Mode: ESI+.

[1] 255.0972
70.066: 3 | 81.034: 4 | 84.045: 13 <C4H6NO+ loss of C7H9NO4> | 85.029: 5 <C4H5O2+ loss of C7H10N2O3>
97.029: 100 <C5H5O2+ loss of C6H10N2O3> | 109.029: 7 <C6H5O2+ loss of C5H10N2O3> | 112.051: 3 | 114.055: 8 <C5H8NO2+ loss of C6H7NO3>
126.056: 4 <C6H8NO2+ loss of C5H7NO3> | 127.039: 16 <C6H7O3+ loss of C5H8N2O2> | 130.050: 15 <C5H8NO3+ loss of C6H7NO2> | 142.050: 16 <C6H8NO3+ loss of C5H7NO2>
153.041: 30 | 154.051: 5 <C7H8NO3+ loss of C4H7NO2> | 164.071: 3 | 176.144: 4
177.103: 11 <C10H13N2O+ loss of CH2O4> | 180.066: 4 <C9H10NO3+ loss of C2H5NO2> | 192.066: 7 <C10H10NO3+ loss of CH5NO2> | 193.171: 3
195.113: 7 | 210.075: 5 | 226.072: 7 <C10H12NO5+ loss of CH3N> | 236.975: 4
237.089: 9 <C11H13N2O4+ loss of H2O> | 237.124: 10 | 238.071: 14 <C11H12NO5+ loss of NH3> | 255.101: 17 <C11H15N2O5+ (precursor)>
Result: Ion formula C11H15N2O5+; adduct and structure open. (p = 0.99). Elutes at 194 s.

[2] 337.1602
72.082: 27 <C4H10N+> | 81.034: 11 <C5H5O+> | 84.045: 5 <C4H6NO+> | 84.082: 9 <C5H10N+>
127.040: 4 | 130.050: 9 <C5H8NO3+> | 142.050: 3 | 144.102: 5 <C7H14NO2+ loss of C6H11NO6>
150.092: 11 <C9H12NO+ loss of C4H13NO7> | 154.050: 14 <C7H8NO3+ loss of C6H17NO5> | 162.055: 11 <C9H8NO2+ loss of C4H17NO6> | 175.108: 17 <C7H15N2O3+ loss of C6H10O5>
180.066: 6 <C9H10NO3+ loss of C4H15NO5> | 187.108: 8 <C8H15N2O3+ loss of C5H10O5> | 198.113: 7 <C10H16NO3+ loss of C3H9NO5> | 202.072: 4
208.061: 5 <C10H10NO4+ loss of C3H15NO4> | 213.124: 8 <C10H17N2O3+ loss of C3H8O5> | 216.124: 11 <C10H18NO4+ loss of C3H7NO4> | 226.072: 7 <C10H12NO5+ loss of C3H13NO3>
253.119: 100 <C12H17N2O4+ loss of CH8O4> | 254.123: 4 | 265.119: 3 | 283.130: 23 <C13H19N2O5+ loss of 3 H2O>
291.134: 19 | 293.151: 6 | 301.141: 25 <C13H21N2O6+ loss of 2 H2O> | 319.151: 8 <C13H23N2O7+ loss of H2O>
Result: Likely formula C13H24N2O8 ([M+H]+, ion C13H25N2O8+). Likely class: Carboxylic acids and derivatives. (p = 0.99). Elutes at 198 s.

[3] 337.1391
72.082: 28 <C4H10N+> | 81.034: 10 <C5H5O+> | 84.045: 5 <C4H6NO+> | 84.082: 9 <C5H10N+>
85.029: 4 <C4H5O2+> | 130.050: 9 <C5H8NO3+> | 142.050: 4 | 144.102: 5 <C7H14NO2+ loss of C9H7NO4>
150.092: 12 <C9H12NO+ loss of C7H9NO5> | 154.050: 13 <C7H8NO3+ loss of C9H13NO3> | 162.055: 11 <C9H8NO2+ loss of C7H13NO4> | 175.108: 18 <C7H15N2O3+ loss of C9H6O3>
180.066: 5 <C9H10NO3+ loss of C7H11NO3> | 187.108: 7 <C8H15N2O3+ loss of C8H6O3> | 198.113: 6 <C10H16NO3+ loss of C6H5NO3> | 208.061: 5 <C10H10NO4+ loss of C6H11NO2>
213.124: 7 <C10H17N2O3+ loss of C6H4O3> | 216.124: 11 <C10H18NO4+ loss of C6H3NO2> | 220.082: 4 | 226.072: 7 <C10H12NO5+ loss of C6H9NO>
253.119: 100 <C12H17N2O4+ loss of C4H4O2> | 254.122: 4 | 283.130: 25 <C13H19N2O5+ loss of C3H2O> | 291.134: 18 <C15H19N2O4+ loss of CH2O2>
293.150: 6 <C15H21N2O4+ loss of CO2> | 301.141: 25 | 319.152: 9 | 337.141: 22 <C16H21N2O6+ (precursor)>
Result: Tentative composition C16H21N2O6+. (p = 0.87). Elutes at 198 s.

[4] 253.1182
69.034: 5 <C4H5O+ loss of C8H12N2O3> | 70.066: 4 <C4H8N+ loss of C8H9NO4> | 72.081: 4 <C4H10N+ loss of C8H7NO4> | 81.034: 4 <C5H5O+ loss of C7H12N2O3>
84.045: 3 <C4H6NO+ loss of C8H11NO3> | 84.082: 3 <C5H10N+ loss of C7H7NO4> | 85.029: 5 <C4H5O2+ loss of C8H12N2O2> | 86.097: 3 <C5H12N+ loss of C7H5NO4>
96.045: 5 <C5H6NO+ loss of C7H11NO3> | 97.029: 11 <C5H5O2+ loss of C7H12N2O2> | 99.045: 2 <C5H7O2+ loss of C7H10N2O2> | 109.029: 7 <C6H5O2+ loss of C6H12N2O2>
111.045: 6 <C6H7O2+ loss of C6H10N2O2> | 121.029: 3 <C7H5O2+ loss of C5H12N2O2> | 124.040: 3 <C6H6NO2+ loss of C6H11NO2> | 127.039: 3 <C6H7O3+ loss of C6H10N2O>
129.055: 2 | 130.050: 3 <C5H8NO3+ loss of C7H9NO> | 150.092: 60 <C9H12NO+ loss of C3H5NO3> | 154.050: 10 <C7H8NO3+ loss of C5H9NO>
175.019: 3 | 189.076: 3 | 191.034: 3 | 207.077: 3 <C10H11N2O3+ loss of C2H6O>
207.112: 2 | 235.110: 3 | 236.093: 7 <C12H14NO4+ loss of NH3> | 253.119: 100 <C12H17N2O4+ (precursor)>
Result: Ion formula C12H17N2O4+; adduct and structure open. (p = 0.99). Elutes at 198 s.

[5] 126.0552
53.039: 4 <C4H5+ loss of C2H3NO2> | 55.019: 3 | 69.034: 2 | 71.050: 4
80.050: 3 | 81.034: 8 <C5H5O+ loss of CH3NO> | 84.045: 2 | 84.960: 2
98.061: 2 | 99.045: 2 | 108.045: 100 <C6H6NO+ loss of H2O> | 109.029: 20 <C6H5O2+ loss of NH3>
126.055: 74 <C6H8NO2+ (precursor)>
Result: Ion formula C6H8NO2+; adduct and structure open. (p = 0.99). Elutes at 194 s.

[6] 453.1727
110.072: 100 <C5H8N3+> | 138.067: 3 | 156.078: 3 | 195.090: 5
213.099: 55 <C8H13N4O3+> | 221.104: 7 <C10H13N4O2+> | 241.083: 2 | 249.099: 11
267.110: 3 | 306.122: 3 | 307.105: 2 | 324.132: 3
332.135: 4 | 350.147: 20 <C15H20N5O5+ loss of C3H5NO3> | 352.127: 2 | 360.130: 3
378.142: 21 <C16H20N5O6+ loss of C2H5NO2> | 396.152: 2 | 435.162: 5 | 453.174: 29 <C18H25N6O8+ (precursor)>
Result: Likely formula C18H24N6O8 ([M+H]+, ion C18H25N6O8+). Likely class: Polypeptides. (p = 0.93). Elutes at 197 s.
Structure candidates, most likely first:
- O=C(O)CCC(NC(=O)C1CCC(=O)N1)C(=O)NC(Cc1cnc[nH]1)C(=O)NCC(=O)O as [M+H]+ (in silico) 17%
- NC(CCC(=O)O)C(=O)NC(CCC(=O)O)C(=O)NC(Cc1cnc[nH]1)C(=O)NCC(=O)O as [M+H-H2O]+ (in silico) 3%
- none of these 80%

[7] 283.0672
69.034: 2 | 70.066: 3 | 96.045: 4 <C5H6NO+ loss of C5H5N3O5> | 97.029: 16 <C5H5O2+ loss of C5H6N4O4>
137.046: 2 | 169.036: 100 <C5H5N4O3+ loss of C5H6O3> | 180.102: 3 | 185.093: 2
199.019: 2 | 225.035: 3 | 237.088: 4 | 265.057: 24 <C10H9N4O5+ loss of H2O>
265.118: 3 | 283.067: 97 <C10H11N4O6+ (precursor)>
Result: Likely formula C10H10N4O6 ([M+H]+, ion C10H11N4O6+). (p = 0.84). Elutes at 190 s.

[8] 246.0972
72.082: 11 <C4H10N+ loss of C6H6O6> | 81.034: 14 <C5H5O+ loss of C5H11NO5> | 84.045: 37 <C4H6NO+ loss of C6H10O5> | 88.040: 5 <C3H6NO2+ loss of C7H10O4>
96.045: 6 <C5H6NO+ loss of C5H10O5> | 97.029: 8 <C5H5O2+ loss of C5H11NO4> | 98.061: 11 <C5H8NO+ loss of C5H8O5> | 102.056: 5 <C4H8NO2+ loss of C6H8O4>
103.040: 5 <C4H7O3+ loss of C6H9NO3> | 108.045: 12 <C6H6NO+ loss of C4H10O5> | 114.056: 6 <C5H8NO2+ loss of C5H8O4> | 126.055: 100 <C6H8NO2+ loss of C4H8O4>
130.050: 7 <C5H8NO3+ loss of C5H8O3> | 138.055: 21 <C7H8NO2+ loss of C3H8O4> | 144.066: 7 <C6H10NO3+ loss of C4H6O3> | 145.008: 6
168.066: 59 <C8H10NO3+ loss of C2H6O3> | 182.082: 9 <C9H12NO3+ loss of CH2O2 + H2O> | 186.077: 9 <C8H12NO4+ loss of C2H4O2> | 187.018: 5
198.096: 5 | 199.019: 10 | 200.092: 23 <C9H14NO4+ loss of CH2O2> | 205.029: 9
223.040: 15 | 228.087: 22 <C10H14NO5+ loss of H2O> | 228.126: 9 | 246.098: 24 <C10H16NO6+ (precursor)>
Result: Ion formula C10H16NO6+; adduct and structure open. (p = 1.00). Elutes at 194 s.

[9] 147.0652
57.034: 100 <C3H5O+ loss of C3H6O3> | 61.029: 6 <C2H5O2+ loss of C4H6O2> | 69.034: 16 <C4H5O+ loss of C2H6O3> | 75.045: 61 <C3H7O2+ loss of C3H4O2>
83.050: 2 | 84.045: 20 | 84.081: 2 | 85.029: 5 <C4H5O2+ loss of C2H6O2>
87.045: 12 <C4H7O2+ loss of C2H4O2> | 99.045: 5 <C5H7O2+ loss of CH4O2> | 101.049: 3 | 102.056: 11
103.039: 3 | 105.070: 2 | 119.050: 3 | 119.090: 3
123.965: 7 | 129.055: 3 | 130.050: 11 | 147.066: 36 <C6H11O4+ (precursor)>
Result: Ion formula C6H11O4+; adduct and structure open. (p = 1.00). Elutes at 188 s.

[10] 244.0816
69.034: 5 <C4H5O+ loss of C6H9NO5> | 70.066: 15 <C4H8N+ loss of C6H6O6> | 72.082: 8 <C4H10N+ loss of C6H4O6> | 84.045: 28 <C4H6NO+ loss of C6H8O5>
84.081: 8 <C5H10N+ loss of C5H4O6> | 88.040: 15 <C3H6NO2+ loss of C7H8O4> | 97.029: 50 <C5H5O2+ loss of C5H9NO4> | 113.022: 6
116.071: 10 <C5H10NO2+ loss of C5H4O4> | 130.050: 100 <C5H8NO3+ loss of C5H6O3> | 142.051: 10 <C6H8NO3+ loss of C4H6O3> | 152.071: 9 <C8H10NO2+ loss of C2H4O4>
162.055: 5 <C9H8NO2+ loss of CH6O4> | 164.107: 5 | 179.082: 7 | 180.066: 37 <C9H10NO3+ loss of CH2O2 + H2O>
181.061: 5 | 197.092: 9 | 198.077: 10 <C9H12NO4+ loss of CH2O2> | 198.113: 18
208.061: 10 <C10H10NO4+ loss of 2 H2O> | 208.097: 5 | 209.093: 7 | 226.072: 50 <C10H12NO5+ loss of H2O>
226.109: 11 | 227.068: 12 | 227.104: 12 | 244.082: 22 <C10H14NO6+ (precursor)>
Result: Ion formula C10H14NO6+; adduct and structure open. Likely class: Carboxylic acids and derivatives. (p = 1.00). Elutes at 194 s.

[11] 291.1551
69.034: 8 <C4H5O+> | 70.066: 10 <C4H8N+> | 81.034: 15 <C5H5O+> | 84.045: 36 <C4H6NO+>
84.081: 12 <C5H10N+> | 85.029: 11 <C4H5O2+> | 97.029: 17 <C5H5O2+ loss of C7H18N2O4> | 98.097: 12 <C6H12N+ loss of C6H11NO6>
124.076: 12 <C7H10NO+ loss of C5H13NO5> | 126.056: 8 <C6H8NO2+ loss of C6H15NO4> | 127.040: 26 <C6H7O3+ loss of C6H16N2O3> | 128.071: 7 <C6H10NO2+ loss of C6H13NO4>
130.050: 50 <C5H8NO3+ loss of C7H15NO3> | 130.087: 13 <C6H12NO2+ loss of C6H11NO4> | 144.102: 100 <C7H14NO2+ loss of C5H9NO4> | 154.051: 9 <C7H8NO3+ loss of C5H15NO3>
162.092: 7 <C10H12NO+ loss of C2H11NO5> | 172.061: 22 <C7H10NO4+ loss of C5H13NO2> | 178.087: 10 <C10H12NO2+ loss of C2H11NO4> | 196.098: 8 <C10H14NO3+ loss of C2H9NO3>
229.098: 18 | 232.082: 11 <C9H14NO6+ loss of C3H9N> | 238.072: 7 | 245.116: 8
245.148: 7 | 256.119: 9 <C12H18NO5+ loss of H2O + NH3> | 273.121: 7 | 274.129: 17 <C12H20NO6+ loss of NH3>
Result: Ion formula C12H23N2O6+; adduct and structure open. Likely class: Carboxylic acids and derivatives. (p = 0.97). Elutes at 195 s.

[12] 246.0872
72.082: 13 | 80.050: 7 <C5H6N+ loss of C7H6N2O3> | 81.034: 12 <C5H5O+ loss of C7H7N3O2> | 84.045: 21 <C4H6NO+ loss of C8H6N2O2>
86.061: 6 <C4H8NO+ loss of C8H4N2O2> | 95.061: 6 <C5H7N2+ loss of C7H5NO3> | 97.029: 5 <C5H5O2+ loss of C7H7N3O> | 98.061: 6 <C5H8NO+ loss of C7H4N2O2>
107.061: 7 <C6H7N2+ loss of C6H5NO3> | 108.045: 7 <C6H6NO+ loss of C6H6N2O2> | 113.035: 12 <C4H5N2O2+ loss of C8H7NO> | 114.039: 8
114.055: 6 <C5H8NO2+ loss of C7H4N2O> | 126.055: 53 <C6H8NO2+ loss of C6H4N2O> | 138.055: 11 <C7H8NO2+ loss of C5H4N2O> | 145.008: 5
168.066: 29 <C8H10NO3+ loss of C4H2N2> | 174.103: 98 <C10H12N3+ loss of C2O3> | 182.081: 6 | 186.076: 6
199.018: 9 | 200.080: 30 | 202.098: 44 <C11H12N3O+ loss of CO2> | 218.093: 9 <C11H12N3O2+ loss of CO>
223.040: 6 | 228.082: 14 | 228.124: 6 | 246.088: 100 <C12H12N3O3+ (precursor)>
Result: Tentative composition C12H12N3O3+. (p = 0.72). Elutes at 198 s.

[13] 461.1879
69.034: 8 <C4H5O+> | 70.066: 100 <C4H8N+> | 84.045: 8 <C4H6NO+> | 85.029: 10 <C4H5O2+>
97.029: 7 <C5H5O2+> | 102.056: 10 <C4H8NO2+> | 127.039: 5 <C6H7O3+> | 130.050: 8 <C5H8NO3+>
147.076: 7 <C5H11N2O3+> | 148.061: 14 <C5H10NO4+> | 157.098: 28 <C7H13N2O2+> | 167.082: 17 <C8H11N2O2+>
185.094: 26 <C8H13N2O3+> | 189.088: 10 <C7H13N2O4+> | 213.123: 12 | 217.082: 35 <C8H13N2O5+>
227.790: 6 | 241.081: 14 | 259.093: 30 | 266.992: 6
278.192: 7 | 296.126: 16 <C13H18N3O5+ loss of C5H11NO5> | 299.087: 8 | 314.137: 7
329.095: 7 <C8H17N4O10+ loss of C10H12> | 329.136: 9 <C14H21N2O7+ loss of C4H8N2O3> | 364.135: 6 | 443.173: 16
Result: Likely formula C18H28N4O10 ([M+H]+, ion C18H29N4O10+). (p = 0.99). Elutes at 187 s.

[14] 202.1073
70.066: 1 <C4H8N+ loss of C5H8O4> | 84.045: 1 <C4H6NO+ loss of C5H10O3> | 84.081: 1 <C5H10N+ loss of C4H6O4> | 86.097: 1 <C5H12N+ loss of C4H4O4>
88.077: 1 <C4H10NO+ loss of C5H6O3> | 96.081: 1 <C6H10N+ loss of C3H6O4> | 97.029: 1 <C5H5O2+ loss of C4H11NO2> | 102.092: 1 <C5H12NO+ loss of C4H4O3>
112.076: 1 <C6H10NO+ loss of C3H6O3> | 114.055: 1 <C5H8NO2+ loss of C4H8O2> | 128.071: 1 <C6H10NO2+ loss of C3H6O2> | 130.008: 1
138.055: 1 <C7H8NO2+ loss of C2H8O2> | 138.092: 1 <C8H12NO+ loss of CH2O2 + H2O> | 140.108: 1 <C8H14NO+ loss of CH2O3> | 142.087: 2 <C7H12NO2+ loss of C2H4O2>
148.019: 1 | 155.071: 2 <C8H11O3+ loss of CH5NO> | 156.066: 1 <C7H10NO3+ loss of C2H6O> | 156.102: 10 <C8H14NO2+ loss of CH2O2>
161.003: 1 | 161.039: 1 | 166.086: 2 <C9H12NO2+ loss of 2 H2O> | 179.013: 1
184.062: 1 | 184.097: 15 <C9H14NO3+ loss of H2O> | 184.134: 2 | 202.108: 100 <C9H16NO4+ (precursor)>
Result: Ion formula C9H16NO4+; adduct and structure open. (p = 1.00). Elutes at 188 s.

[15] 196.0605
70.066: 1 | 73.029: 1 | 86.097: 2 | 108.045: 11 <C6H6NO+ loss of C3H4O3>
111.092: 2 | 122.061: 2 <C7H8NO+ loss of C2H2O3> | 126.056: 2 <C6H8NO2+ loss of C3H2O2> | 136.076: 10
150.055: 46 <C8H8NO2+ loss of CH2O2> | 150.092: 3 | 152.071: 30 <C8H10NO2+ loss of CO2> | 154.086: 1
166.087: 1 | 168.066: 3 <C8H10NO3+ loss of CO> | 168.102: 2 | 178.050: 4 <C9H8NO3+ loss of H2O>
178.087: 12 | 196.061: 100 <C9H10NO4+ (precursor)>
Result: Ion formula C9H10NO4+; adduct and structure open. (p = 1.00). Elutes at 196 s.

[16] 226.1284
61.029: 6 <C2H5O2+ loss of C6H15NO4> | 69.034: 7 <C4H5O+ loss of C4H15NO5> | 70.066: 6 | 73.029: 13 <C3H5O2+ loss of C5H15NO4>
84.045: 31 | 84.081: 5 | 85.029: 82 <C4H5O2+ loss of C4H15NO4> | 88.040: 11
91.040: 9 <C3H7O3+ loss of C5H13NO3> | 96.045: 4 | 97.029: 100 <C5H5O2+ loss of C3H15NO4> | 99.045: 4
109.029: 5 <C6H5O2+ loss of C2H15NO4> | 114.056: 6 | 116.071: 11 | 127.039: 25 <C6H7O3+ loss of C2H13NO3>
130.050: 83 | 142.050: 8 | 145.050: 54 <C6H9O4+ loss of C2H11NO2> | 152.023: 5
152.071: 13 | 161.029: 6 | 162.055: 10 | 163.061: 14 <C6H11O5+ loss of C2H9NO>
170.997: 5 | 180.066: 34 | 208.061: 20 | 208.096: 4
Result: Ion formula C8H20NO6+; adduct and structure open. (p = 0.98). Elutes at 196 s.

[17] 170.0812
81.034: 20 <C5H5O+ loss of C3H7NO2> | 114.056: 2 | 134.060: 100 <C8H8NO+ loss of 2 H2O> | 142.050: 3
147.023: 2 | 152.071: 69 <C8H10NO2+ loss of H2O> | 156.077: 2 | 170.082: 70 <C8H12NO3+ (precursor)>
Result: Ion formula C8H12NO3+; adduct and structure open. Likely class: Pyridines and derivatives. (p = 1.00). Elutes at 197 s.

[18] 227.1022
70.066: 42 <C4H8N+ loss of C6H7NO4> | 72.082: 15 <C4H10N+ loss of C6H5NO4> | 73.029: 28 <C3H5O2+ loss of C7H10N2O2> | 84.045: 79 <C4H6NO+ loss of C6H9NO3>
85.029: 18 <C4H5O2+ loss of C6H10N2O2> | 88.040: 74 <C3H6NO2+ loss of C7H9NO2> | 96.045: 10 <C5H6NO+ loss of C5H9NO3> | 97.029: 19 <C5H5O2+ loss of C5H10N2O2>
116.071: 100 <C5H10NO2+ loss of C5H5NO2> | 130.050: 12 <C5H8NO3+ loss of C5H7NO> | 131.018: 13 | 138.055: 10 <C7H8NO2+ loss of C3H7NO2>
140.024: 17 | 143.018: 11 | 146.024: 12 | 152.023: 11
153.066: 20 <C7H9N2O2+ loss of C3H6O2> | 161.029: 24 | 166.039: 10 | 181.060: 22
181.098: 21 <C9H13N2O2+ loss of CH2O2> | 184.049: 14 <C7H8N2O4+•> | 192.066: 11 <C10H10NO3+ loss of H2O + NH3> | 199.072: 13 <C8H11N2O4+ loss of C2H4>
209.093: 22 <C10H13N2O3+ loss of H2O> | 209.128: 18 | 210.076: 13 <C10H12NO4+ loss of NH3> | 227.104: 85 <C10H15N2O4+ (precursor)>
Result: Ion formula C10H15N2O4+; adduct and structure open. Likely class: Carboxylic acids and derivatives. (p = 0.99). Elutes at 189 s.

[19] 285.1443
69.034: 1 | 70.066: 1 <C4H8N+> | 72.081: 1 | 81.034: 1
84.045: 1 <C4H6NO+> | 85.029: 1 <C4H5O2+> | 97.029: 1 <C5H5O2+ loss of C8H16N2O3> | 110.072: 1
123.006: 1 | 123.092: 2 <C7H11N2+ loss of C6H10O5> | 125.108: 2 <C7H13N2+ loss of C6H8O5> | 138.079: 2
151.087: 1 <C8H11N2O+ loss of C5H10O4> | 152.095: 4 <C8H12N2O+•> | 153.103: 17 <C8H13N2O+ loss of C5H8O4> | 155.082: 1
156.077: 1 | 165.103: 1 <C9H13N2O+ loss of C4H8O4> | 182.082: 7 <C9H12NO3+ loss of C4H9NO2> | 185.043: 1
197.056: 1 <C8H9N2O4+ loss of C5H12O> | 206.083: 1 <C11H12NO3+ loss of C2H9NO2> | 239.103: 2 <C11H15N2O4+ loss of C2H6O> | 267.100: 1
267.135: 2 <C13H19N2O4+ loss of H2O> | 268.081: 1 | 268.119: 2 <C13H18NO5+ loss of NH3> | 285.145: 100 <C13H21N2O5+ (precursor)>
Result: Ion formula C13H21N2O5+; adduct and structure open. (p = 0.96). Elutes at 199 s.

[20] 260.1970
81.034: 23 <C5H5O+ loss of C7H21N3O2> | 84.045: 10 <C4H6NO+ loss of C8H20N2O2> | 84.082: 100 <C5H10N+ loss of C7H16N2O3> | 85.029: 16 <C4H5O2+ loss of C8H21N3O>
85.085: 7 | 86.097: 7 <C5H12N+ loss of C7H14N2O3> | 97.029: 14 <C5H5O2+ loss of C7H21N3O> | 98.061: 7 <C5H8NO+ loss of C7H18N2O2>
98.985: 39 | 99.045: 13 <C5H7O2+ loss of C7H19N3O> | 101.108: 7 <C5H13N2+ loss of C7H13NO3> | 116.071: 14 <C5H10NO2+ loss of C7H16N2O>
126.056: 7 <C6H8NO2+ loss of C6H18N2O> | 127.040: 8 <C6H7O3+ loss of C6H19N3> | 128.071: 11 <C6H10NO2+ loss of C6H16N2O> | 129.103: 24 <C6H13N2O+ loss of C6H13NO2>
130.050: 7 <C5H8NO3+ loss of C7H18N2> | 144.066: 9 <C6H10NO3+ loss of C6H16N2> | 147.113: 20 <C6H15N2O2+ loss of C6H11NO> | 194.082: 9
200.107: 7 | 206.081: 10 | 214.108: 6 | 214.128: 16
224.092: 25 | 242.104: 30 | 243.171: 18 <C12H23N2O3+ loss of NH3> | 260.194: 16
Result: Likely formula C12H25N3O3 ([M+H]+, ion C12H26N3O3+). Likely class: Carboxylic acids and derivatives. (p = 0.98). Elutes at 195 s.

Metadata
Source given for the study: cereal vinegar sediment (food)
Mass spectrometer: Q Exactive HF-X
Method: positive mode, HSS T3, Q Exactive HF-X
Extract: 80% methanol
Material: cereal vinegar sediment
Data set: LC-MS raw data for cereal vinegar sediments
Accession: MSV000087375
